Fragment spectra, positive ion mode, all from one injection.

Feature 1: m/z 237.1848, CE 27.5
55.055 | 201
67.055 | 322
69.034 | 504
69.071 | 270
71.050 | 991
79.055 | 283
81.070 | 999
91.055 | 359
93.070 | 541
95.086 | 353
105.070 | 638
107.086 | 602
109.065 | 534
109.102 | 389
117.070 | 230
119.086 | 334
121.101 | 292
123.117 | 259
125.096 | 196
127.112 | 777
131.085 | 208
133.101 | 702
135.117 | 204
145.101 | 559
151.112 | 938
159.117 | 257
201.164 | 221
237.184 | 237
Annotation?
Composition C15H25O2+; not identified further. Estimated probability 1.00.
Peaks: 237.184 = precursor | 201.164 = C15H21+ (2 H2O lost) | 159.117 = C12H15+ (C3H10O2 lost) | 151.112 = C10H15O+ (C5H10O lost) | 135.117 = C10H15+ | 133.101 = C10H13+ | 127.112 = C8H15O+ | 125.096 = C8H13O+ | 123.117 = C9H15+ | 121.101 = C9H13+ | 119.086 = C9H11+ | 117.070 = C9H9+ | 109.102 = C8H13+ | 109.065 = C7H9O+ | 107.086 = C8H11+ | 105.070 = C8H9+ | 95.086 = C7H11+ | 93.070 = C7H9+ | 91.055 = C7H7+ | 81.070 = C6H9+ | 79.055 = C6H7+ | 71.050 = C4H7O+ | 69.071 = C5H9+ | 69.034 = C4H5O+ | 67.055 = C5H7+ | 55.055 = C4H7+

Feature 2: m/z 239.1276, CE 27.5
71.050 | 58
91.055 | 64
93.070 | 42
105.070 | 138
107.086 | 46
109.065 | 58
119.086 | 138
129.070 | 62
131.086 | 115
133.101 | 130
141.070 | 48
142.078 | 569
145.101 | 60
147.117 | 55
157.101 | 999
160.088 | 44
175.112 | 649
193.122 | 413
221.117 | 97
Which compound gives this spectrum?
Ion C13H19O4+, likely [M+H]+ of C13H18O4; structure open. Estimated probability 0.94.
Peaks: 221.117 = C13H17O3+ (H2O lost) | 193.122 = C12H17O2+ (CH2O2 lost) | 175.112 = C12H15O+ (CH2O2 + H2O lost) | 157.101 = C12H13+ (CH6O4 lost) | 147.117 = C11H15+ (C2H4O4 lost) | 145.101 = C11H13+ (C2H6O4 lost) | 142.078 = C11H10+• | 141.070 = C11H9+ (C2H10O4 lost) | 133.101 = C10H13+ | 131.086 = C10H11+ | 129.070 = C10H9+ | 119.086 = C9H11+ | 109.065 = C7H9O+ | 107.086 = C8H11+ | 105.070 = C8H9+ | 93.070 = C7H9+ | 91.055 = C7H7+ | 71.050 = C4H7O+

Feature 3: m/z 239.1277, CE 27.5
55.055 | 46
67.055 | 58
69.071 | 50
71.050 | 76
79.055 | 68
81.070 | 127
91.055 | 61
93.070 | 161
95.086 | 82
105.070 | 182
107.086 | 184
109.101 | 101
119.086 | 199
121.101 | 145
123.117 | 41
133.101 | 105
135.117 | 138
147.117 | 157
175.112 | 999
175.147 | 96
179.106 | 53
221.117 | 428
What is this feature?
Ion C13H19O4+, likely [M+H]+ of C13H18O4; structure open. Estimated probability 0.85.
Peaks: 221.117 = C13H17O3+ (H2O lost) | 179.106 = C11H15O2+ (C2H4O2 lost) | 175.112 = C12H15O+ (CH2O2 + H2O lost) | 147.117 = C11H15+ (C2H4O4 lost) | 135.117 = C10H15+ | 133.101 = C10H13+ | 123.117 = C9H15+ | 121.101 = C9H13+ | 119.086 = C9H11+ | 109.101 = C8H13+ | 107.086 = C8H11+ | 105.070 = C8H9+ | 95.086 = C7H11+ | 93.070 = C7H9+ | 91.055 = C7H7+ | 81.070 = C6H9+ | 79.055 = C6H7+ | 71.050 = C4H7O+ | 69.071 = C5H9+ | 67.055 = C5H7+ | 55.055 = C4H7+

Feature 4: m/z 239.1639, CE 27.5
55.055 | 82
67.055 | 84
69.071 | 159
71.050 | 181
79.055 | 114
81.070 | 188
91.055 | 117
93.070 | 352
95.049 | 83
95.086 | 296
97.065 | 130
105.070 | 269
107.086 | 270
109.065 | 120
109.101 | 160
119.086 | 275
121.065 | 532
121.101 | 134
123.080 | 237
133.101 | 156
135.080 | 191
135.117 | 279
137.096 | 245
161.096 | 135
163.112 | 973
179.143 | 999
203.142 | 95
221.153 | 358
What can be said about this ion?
Ion C14H23O3+, likely [M+H]+ of C14H22O3; structure open. Estimated probability 0.91.
Peaks: 221.153 = C14H21O2+ (H2O lost) | 179.143 = C12H19O+ (C2H4O2 lost) | 163.112 = C11H15O+ (C3H8O2 lost) | 161.096 = C11H13O+ (C3H10O2 lost) | 137.096 = C9H13O+ | 135.117 = C10H15+ | 135.080 = C9H11O+ | 133.101 = C10H13+ | 123.080 = C8H11O+ | 121.101 = C9H13+ | 121.065 = C8H9O+ | 119.086 = C9H11+ | 109.101 = C8H13+ | 109.065 = C7H9O+ | 107.086 = C8H11+ | 105.070 = C8H9+ | 97.065 = C6H9O+ | 95.086 = C7H11+ | 95.049 = C6H7O+ | 93.070 = C7H9+ | 91.055 = C7H7+ | 81.070 = C6H9+ | 79.055 = C6H7+ | 71.050 = C4H7O+ | 69.071 = C5H9+ | 67.055 = C5H7+ | 55.055 = C4H7+

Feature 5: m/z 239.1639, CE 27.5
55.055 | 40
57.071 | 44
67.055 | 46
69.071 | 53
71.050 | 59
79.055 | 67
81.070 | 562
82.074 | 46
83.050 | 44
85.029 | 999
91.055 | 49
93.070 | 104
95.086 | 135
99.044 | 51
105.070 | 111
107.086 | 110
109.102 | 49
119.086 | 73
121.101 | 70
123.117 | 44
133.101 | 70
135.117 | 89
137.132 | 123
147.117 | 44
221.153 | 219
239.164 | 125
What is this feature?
Composition C14H23O3+; not identified further. Estimated probability 1.00.
Peaks: 239.164 = precursor | 221.153 = C14H21O2+ (H2O lost) | 147.117 = C11H15+ (C3H8O3 lost) | 137.132 = C10H17+ | 135.117 = C10H15+ | 133.101 = C10H13+ | 123.117 = C9H15+ | 121.101 = C9H13+ | 119.086 = C9H11+ | 109.102 = C8H13+ | 107.086 = C8H11+ | 105.070 = C8H9+ | 99.044 = C5H7O2+ | 95.086 = C7H11+ | 93.070 = C7H9+ | 91.055 = C7H7+ | 85.029 = C4H5O2+ | 83.050 = C5H7O+ | 81.070 = C6H9+ | 79.055 = C6H7+ | 71.050 = C4H7O+ | 69.071 = C5H9+ | 67.055 = C5H7+ | 57.071 = C4H9+ | 55.055 = C4H7+

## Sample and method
Source given for the study: Illicium henryi
MS platform: Q Exactive
Project: Reference metabolome of Illicium henryi, several tissues, redundant spectra removed
